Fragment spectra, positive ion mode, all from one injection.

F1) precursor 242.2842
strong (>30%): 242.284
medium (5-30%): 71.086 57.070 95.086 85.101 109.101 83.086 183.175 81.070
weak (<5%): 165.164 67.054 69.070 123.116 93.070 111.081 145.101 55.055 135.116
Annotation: Ion formula C16H36N+; adduct and structure open. Class: Organonitrogen compounds. Elutes at 312 s.
Annotated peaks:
- 55.055: C4H7+
- 57.070: C4H9+
- 69.070: C5H9+
- 71.086: C5H11+
- 83.086: C6H11+
- 85.101: C6H13+
- 242.284: precursor

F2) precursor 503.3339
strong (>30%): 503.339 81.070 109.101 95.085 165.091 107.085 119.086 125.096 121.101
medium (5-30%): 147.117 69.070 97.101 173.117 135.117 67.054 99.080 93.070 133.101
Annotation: Ion formula C30H47O6+; adduct and structure open. Elutes at 312 s.
Annotated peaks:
- 67.054: C5H7+
- 69.070: C5H9+
- 81.070: C6H9+
- 93.070: C7H9+
- 95.085: C7H11+
- 97.101: C7H13+
- 99.080: C6H11O+
- 107.085: C8H11+
- 109.101: C8H13+
- 119.086: C9H11+
- 125.096: C8H13O+
- 135.117: C10H15+
- 147.117: C11H15+
- 165.091: C10H13O2+
- 173.117: C9H17O3+
- 503.339: precursor

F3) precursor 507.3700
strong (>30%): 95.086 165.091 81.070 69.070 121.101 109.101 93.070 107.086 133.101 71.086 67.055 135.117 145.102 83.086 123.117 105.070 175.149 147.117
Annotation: Ion formula C30H51O6+; adduct and structure open. Elutes at 312 s.
Annotated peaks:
- 67.055: C5H7+
- 69.070: C5H9+
- 71.086: C5H11+
- 81.070: C6H9+
- 83.086: C6H11+
- 93.070: C7H9+
- 95.086: C7H11+
- 105.070: C8H9+
- 107.086: C8H11+
- 109.101: C8H13+
- 123.117: C9H15+
- 135.117: C10H15+
- 145.102: C11H13+
- 147.117: C11H15+
- 165.091: C10H13O2+
- 175.149: C13H19+

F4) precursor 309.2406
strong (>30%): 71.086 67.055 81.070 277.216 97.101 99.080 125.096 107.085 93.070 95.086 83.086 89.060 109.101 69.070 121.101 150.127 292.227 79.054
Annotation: Ion formula C19H33O3+; adduct and structure open. Class: Fatty Acyls. Elutes at 313 s.
Annotated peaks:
- 67.055: C5H7+
- 69.070: C5H9+
- 71.086: C5H11+
- 79.054: C6H7+
- 81.070: C6H9+
- 83.086: C6H11+
- 93.070: C7H9+
- 95.086: C7H11+
- 97.101: C7H13+
- 99.080: C6H11O+
- 107.085: C8H11+
- 109.101: C8H13+
- 125.096: C8H13O+
- 277.216: C18H29O2+ (loss of CH4O)

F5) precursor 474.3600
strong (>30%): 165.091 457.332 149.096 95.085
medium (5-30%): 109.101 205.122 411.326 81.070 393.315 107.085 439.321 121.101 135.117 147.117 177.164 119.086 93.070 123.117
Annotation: Likely formula C29H44O4 ([M+NH4]+, ion C29H48NO4+). Elutes at 314 s.
Possible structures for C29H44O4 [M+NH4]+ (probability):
- CC1C(O)CCC2(C)C1CCC1(C)C2C(=O)C=C2C3CC(C)(C(=O)O)CCC3(C)CCC21C (0.10)
- something else (0.90)
Annotated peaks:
- 81.070: C6H9+
- 93.070: C7H9+
- 95.085: C7H11+
- 107.085: C8H11+
- 109.101: C8H13+
- 119.086: C9H11+
- 123.117: C9H15+
- 135.117: C10H15+
- 147.117: C11H15+
- 149.096: C10H13O+
- 165.091: C10H13O2+
- 177.164: C13H21+
- 205.122: C13H17O2+
- 393.315: C28H41O+ (loss of CH7NO3)
- 411.326: C28H43O2+ (loss of CH5NO2)
- 439.321: C29H43O3+ (loss of H2O + NH3)
- 457.332: C29H45O4+ (loss of NH3)

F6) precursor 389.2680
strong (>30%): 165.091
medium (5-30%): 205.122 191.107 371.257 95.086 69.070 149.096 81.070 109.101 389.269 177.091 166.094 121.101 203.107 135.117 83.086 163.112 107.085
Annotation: Ion formula C24H37O4+; adduct and structure open. Class: Prenol lipids. Elutes at 314 s.
Annotated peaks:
- 69.070: C5H9+
- 81.070: C6H9+
- 83.086: C6H11+
- 95.086: C7H11+
- 107.085: C8H11+
- 109.101: C8H13+
- 135.117: C10H15+
- 149.096: C10H13O+
- 163.112: C11H15O+
- 165.091: C10H13O2+
- 177.091: C11H13O2+
- 191.107: C12H15O2+
- 203.107: C13H15O2+
- 205.122: C13H17O2+
- 371.257: C24H35O3+ (loss of H2O)
- 389.269: precursor

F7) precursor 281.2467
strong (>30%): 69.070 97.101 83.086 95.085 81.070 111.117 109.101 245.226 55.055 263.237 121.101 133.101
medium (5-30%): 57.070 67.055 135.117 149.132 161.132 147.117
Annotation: Ion formula C18H33O2+; adduct and structure open. Class: Fatty Acyls. Elutes at 315 s.
Annotated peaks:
- 55.055: C4H7+
- 57.070: C4H9+
- 67.055: C5H7+
- 69.070: C5H9+
- 81.070: C6H9+
- 83.086: C6H11+
- 95.085: C7H11+
- 97.101: C7H13+
- 109.101: C8H13+
- 111.117: C8H15+
- 135.117: C10H15+
- 147.117: C11H15+
- 149.132: C11H17+
- 245.226: C18H29+ (loss of 2 H2O)
- 263.237: C18H31O+ (loss of H2O)

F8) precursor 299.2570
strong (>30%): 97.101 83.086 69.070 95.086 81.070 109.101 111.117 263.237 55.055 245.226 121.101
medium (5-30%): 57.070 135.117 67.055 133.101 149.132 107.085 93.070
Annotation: Ion formula C18H35O3+; adduct and structure open. Elutes at 315 s.
Annotated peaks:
- 55.055: C4H7+
- 57.070: C4H9+
- 67.055: C5H7+
- 69.070: C5H9+
- 81.070: C6H9+
- 83.086: C6H11+
- 93.070: C7H9+
- 95.086: C7H11+
- 97.101: C7H13+
- 107.085: C8H11+
- 109.101: C8H13+
- 111.117: C8H15+
- 135.117: C10H15+
- 149.132: C11H17+
- 245.226: C18H29+ (loss of 3 H2O)
- 263.237: C18H31O+ (loss of 2 H2O)

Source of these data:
Sample origin: Mus musculus
MS platform: Q Exactive
Preparation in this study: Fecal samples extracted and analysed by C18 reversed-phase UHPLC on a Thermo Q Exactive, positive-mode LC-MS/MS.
Sample: time: before sleep disruption; medium: regular chow diet; material: feces; latitude and longitude as deposited: 42.06 N, 87.67 W; method: C18 RP UHPLC, Q Exactive, positive mode; treatment: control (no sleep disruption); strain: C57BL/6N
Data set: ONR MouseStudy
Keywords: Sleep Disruption
Repository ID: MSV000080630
